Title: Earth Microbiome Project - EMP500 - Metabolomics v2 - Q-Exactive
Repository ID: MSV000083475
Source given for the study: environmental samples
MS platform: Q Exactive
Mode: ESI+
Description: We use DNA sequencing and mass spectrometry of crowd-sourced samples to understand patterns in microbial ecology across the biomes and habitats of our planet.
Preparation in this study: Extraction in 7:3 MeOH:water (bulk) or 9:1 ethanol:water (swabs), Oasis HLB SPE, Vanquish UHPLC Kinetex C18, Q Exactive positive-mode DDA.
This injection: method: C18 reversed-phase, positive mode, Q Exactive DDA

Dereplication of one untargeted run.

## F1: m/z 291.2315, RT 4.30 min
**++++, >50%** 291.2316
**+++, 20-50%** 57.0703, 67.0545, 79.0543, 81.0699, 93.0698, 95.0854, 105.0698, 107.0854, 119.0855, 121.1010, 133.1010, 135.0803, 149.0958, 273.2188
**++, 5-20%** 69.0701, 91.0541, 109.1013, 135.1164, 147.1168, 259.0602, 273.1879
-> The ion is C19H31O2+.

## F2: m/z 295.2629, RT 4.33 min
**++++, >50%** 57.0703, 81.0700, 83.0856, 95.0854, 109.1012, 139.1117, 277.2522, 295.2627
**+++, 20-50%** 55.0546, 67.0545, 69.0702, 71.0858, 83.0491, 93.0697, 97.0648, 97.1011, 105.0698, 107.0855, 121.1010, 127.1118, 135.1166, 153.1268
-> The ion is C19H35O2+. Likely class: Fatty Acyls.

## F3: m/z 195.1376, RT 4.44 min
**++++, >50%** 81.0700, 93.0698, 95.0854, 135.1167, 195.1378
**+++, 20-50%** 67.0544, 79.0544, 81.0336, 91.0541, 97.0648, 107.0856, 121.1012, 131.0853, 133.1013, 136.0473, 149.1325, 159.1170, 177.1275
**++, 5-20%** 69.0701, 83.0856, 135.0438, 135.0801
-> The ion is C12H19O2+.

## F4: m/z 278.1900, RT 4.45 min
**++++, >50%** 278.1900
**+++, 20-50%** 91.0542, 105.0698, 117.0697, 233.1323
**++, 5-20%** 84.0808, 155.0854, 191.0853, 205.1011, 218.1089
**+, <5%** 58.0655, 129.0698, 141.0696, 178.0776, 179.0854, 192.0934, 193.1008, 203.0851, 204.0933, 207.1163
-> The precursor loses C2H7N (dimethylamine or ethylamine) to 233.1323. Marker ions: 91.0542 benzyl/tropylium. Neutral formula C20H23N ([M+H]+); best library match Amitriptyline, SMILES CN(C)CCC=C1c2ccccc2CCc2ccccc21.

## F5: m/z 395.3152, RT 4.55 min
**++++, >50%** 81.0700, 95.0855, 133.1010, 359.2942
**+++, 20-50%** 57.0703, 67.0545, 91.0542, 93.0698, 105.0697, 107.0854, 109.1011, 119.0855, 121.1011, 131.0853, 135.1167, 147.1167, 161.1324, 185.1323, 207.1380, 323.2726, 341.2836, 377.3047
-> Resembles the [M+H-H2O]+ spectrum of FA 18:2;O3 (m/z 311.2217); the precursor differs by +C6H12. That gives C24H43O4+. Reads as C6H12 more (longer chain). The formula is firmer than the structure.

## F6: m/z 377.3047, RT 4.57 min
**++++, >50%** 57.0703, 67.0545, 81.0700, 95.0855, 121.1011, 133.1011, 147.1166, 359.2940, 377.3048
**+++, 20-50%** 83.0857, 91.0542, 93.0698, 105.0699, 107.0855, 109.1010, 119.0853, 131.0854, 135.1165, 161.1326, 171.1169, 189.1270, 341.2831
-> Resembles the [M+H-2H2O]+ spectrum of FA 18:2;O3 (m/z 293.2111); the precursor differs by +C6H12. That gives C24H41O3+. Reads as C6H12 more (longer chain). The link is tentative. Co-elutes with F5, which gives this ion as a fragment: possibly formed in the source.

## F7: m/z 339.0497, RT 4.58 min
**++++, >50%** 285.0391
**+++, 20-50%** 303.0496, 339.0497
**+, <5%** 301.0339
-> The ion is C18H11O7+.

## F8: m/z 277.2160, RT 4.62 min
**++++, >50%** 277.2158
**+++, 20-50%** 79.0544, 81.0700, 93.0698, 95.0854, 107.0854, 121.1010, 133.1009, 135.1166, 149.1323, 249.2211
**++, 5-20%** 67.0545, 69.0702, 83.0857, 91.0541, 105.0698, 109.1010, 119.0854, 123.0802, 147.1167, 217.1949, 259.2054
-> Assigned ions: 249.2211 C17H29O+, 107.0854 C8H11+, 95.0854 C7H11+, 93.0698 C7H9+, 81.0700 C6H9+, 79.0544 C6H7+. The ion is C18H29O2+.

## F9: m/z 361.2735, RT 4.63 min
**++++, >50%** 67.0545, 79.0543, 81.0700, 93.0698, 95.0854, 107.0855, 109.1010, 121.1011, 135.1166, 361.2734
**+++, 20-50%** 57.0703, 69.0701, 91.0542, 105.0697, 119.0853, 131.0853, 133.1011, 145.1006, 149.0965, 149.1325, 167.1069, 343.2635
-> The ion is C23H37O3+.

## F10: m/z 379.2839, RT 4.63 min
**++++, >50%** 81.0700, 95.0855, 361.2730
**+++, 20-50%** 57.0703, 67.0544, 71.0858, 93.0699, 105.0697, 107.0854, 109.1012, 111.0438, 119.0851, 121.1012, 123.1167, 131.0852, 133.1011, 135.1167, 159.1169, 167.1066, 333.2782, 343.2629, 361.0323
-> Assigned ions: 361.2730 C23H37O3+, 81.0700 C6H9+. The ion is C23H39O4+.

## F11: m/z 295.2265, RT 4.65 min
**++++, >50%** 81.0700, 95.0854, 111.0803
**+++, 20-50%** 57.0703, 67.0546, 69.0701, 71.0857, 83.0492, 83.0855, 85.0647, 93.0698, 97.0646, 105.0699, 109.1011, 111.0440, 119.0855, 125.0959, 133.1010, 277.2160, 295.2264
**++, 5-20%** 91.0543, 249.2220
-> The ion is C18H31O3+.

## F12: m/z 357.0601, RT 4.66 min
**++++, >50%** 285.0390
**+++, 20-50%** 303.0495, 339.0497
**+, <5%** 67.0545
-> The ion is C18H13O8+.

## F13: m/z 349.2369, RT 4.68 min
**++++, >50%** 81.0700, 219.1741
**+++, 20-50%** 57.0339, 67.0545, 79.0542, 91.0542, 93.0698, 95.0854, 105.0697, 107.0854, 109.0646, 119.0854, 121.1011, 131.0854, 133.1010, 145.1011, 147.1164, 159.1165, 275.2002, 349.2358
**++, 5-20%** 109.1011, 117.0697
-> The ion is C21H33O4+.

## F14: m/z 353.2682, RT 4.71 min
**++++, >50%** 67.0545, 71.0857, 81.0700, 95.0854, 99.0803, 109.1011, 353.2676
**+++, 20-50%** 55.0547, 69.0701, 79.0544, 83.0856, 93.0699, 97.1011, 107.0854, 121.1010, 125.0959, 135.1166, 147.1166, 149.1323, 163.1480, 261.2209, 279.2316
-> Fragment formulas: 95.0854 C7H11+, 81.0700 C6H9+. The ion is C21H37O4+.

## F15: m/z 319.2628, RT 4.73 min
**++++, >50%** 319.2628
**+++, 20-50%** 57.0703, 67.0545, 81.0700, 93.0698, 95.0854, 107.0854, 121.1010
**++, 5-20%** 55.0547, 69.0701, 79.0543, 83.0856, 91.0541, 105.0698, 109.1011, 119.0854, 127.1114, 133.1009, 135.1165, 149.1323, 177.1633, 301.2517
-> Fragments: 107.0854 C8H11+, 95.0854 C7H11+, 93.0698 C7H9+, 81.0700 C6H9+. The ion is C21H35O2+.

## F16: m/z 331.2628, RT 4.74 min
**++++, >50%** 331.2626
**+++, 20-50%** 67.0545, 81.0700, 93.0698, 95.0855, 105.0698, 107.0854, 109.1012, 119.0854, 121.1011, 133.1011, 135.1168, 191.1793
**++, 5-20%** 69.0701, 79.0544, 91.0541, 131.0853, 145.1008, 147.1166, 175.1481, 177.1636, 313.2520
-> The ion is C22H35O2+.

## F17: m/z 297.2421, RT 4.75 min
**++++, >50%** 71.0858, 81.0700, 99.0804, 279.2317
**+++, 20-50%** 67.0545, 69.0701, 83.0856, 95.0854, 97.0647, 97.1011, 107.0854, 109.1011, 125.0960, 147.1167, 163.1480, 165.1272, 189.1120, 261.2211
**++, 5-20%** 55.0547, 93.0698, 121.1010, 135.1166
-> Main product ions: 279.2317 C18H31O2+, 99.0804 C6H11O+, 97.1011 C7H13+, 95.0854 C7H11+, 81.0700 C6H9+, 71.0858 C5H11+. The ion is C18H33O3+.

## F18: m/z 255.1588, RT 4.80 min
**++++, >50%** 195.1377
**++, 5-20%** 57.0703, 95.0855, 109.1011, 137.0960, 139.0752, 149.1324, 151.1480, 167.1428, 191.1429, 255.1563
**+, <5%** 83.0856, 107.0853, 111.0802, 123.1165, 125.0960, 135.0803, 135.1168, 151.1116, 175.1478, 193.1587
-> Likely formula C14H22O4 ([M+H]+, ion C14H23O4+).

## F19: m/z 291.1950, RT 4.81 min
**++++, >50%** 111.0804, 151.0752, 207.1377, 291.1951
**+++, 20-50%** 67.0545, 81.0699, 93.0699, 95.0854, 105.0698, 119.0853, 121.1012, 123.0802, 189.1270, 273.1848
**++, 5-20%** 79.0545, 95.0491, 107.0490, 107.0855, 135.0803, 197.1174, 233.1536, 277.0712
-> The ion is C18H27O3+.

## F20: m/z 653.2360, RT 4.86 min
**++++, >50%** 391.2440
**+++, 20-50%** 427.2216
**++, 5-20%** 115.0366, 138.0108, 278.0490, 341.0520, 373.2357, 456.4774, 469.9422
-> Not annotated.

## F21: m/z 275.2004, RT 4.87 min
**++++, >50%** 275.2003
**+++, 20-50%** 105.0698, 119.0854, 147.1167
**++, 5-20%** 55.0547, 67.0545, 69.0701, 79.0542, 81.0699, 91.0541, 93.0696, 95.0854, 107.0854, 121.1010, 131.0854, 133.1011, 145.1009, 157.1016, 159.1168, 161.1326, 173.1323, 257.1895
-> Fragments: 159.1168 C12H15+, 119.0854 C9H11+, 105.0698 C8H9+. The ion is C18H27O2+.

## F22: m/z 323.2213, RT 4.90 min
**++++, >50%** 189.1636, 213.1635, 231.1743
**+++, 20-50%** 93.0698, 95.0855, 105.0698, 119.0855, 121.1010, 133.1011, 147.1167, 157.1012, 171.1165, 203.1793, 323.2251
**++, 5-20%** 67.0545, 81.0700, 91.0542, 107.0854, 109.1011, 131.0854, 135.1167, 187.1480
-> The ion is C19H31O4+.

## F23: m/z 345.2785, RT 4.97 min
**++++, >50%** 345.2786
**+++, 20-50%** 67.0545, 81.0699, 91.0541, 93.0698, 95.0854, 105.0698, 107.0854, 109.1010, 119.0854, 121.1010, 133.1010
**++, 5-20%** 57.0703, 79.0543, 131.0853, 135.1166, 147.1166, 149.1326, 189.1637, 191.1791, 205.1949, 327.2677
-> The ion is C23H37O2+.

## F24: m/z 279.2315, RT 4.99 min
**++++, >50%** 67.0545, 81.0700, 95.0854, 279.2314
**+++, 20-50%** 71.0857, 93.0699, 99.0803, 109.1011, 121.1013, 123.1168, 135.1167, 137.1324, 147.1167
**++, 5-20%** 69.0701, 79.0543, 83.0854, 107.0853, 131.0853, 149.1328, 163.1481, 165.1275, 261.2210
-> The ion is C18H31O2+.

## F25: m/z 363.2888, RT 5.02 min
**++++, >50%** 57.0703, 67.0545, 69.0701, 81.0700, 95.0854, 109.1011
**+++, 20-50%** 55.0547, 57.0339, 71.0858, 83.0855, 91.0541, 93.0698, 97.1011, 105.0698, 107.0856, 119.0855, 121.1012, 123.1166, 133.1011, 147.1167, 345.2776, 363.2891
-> Fragment formulas: 95.0854 C7H11+, 81.0700 C6H9+, 69.0701 C5H9+, 57.0703 C4H9+. The ion is C23H39O3+.
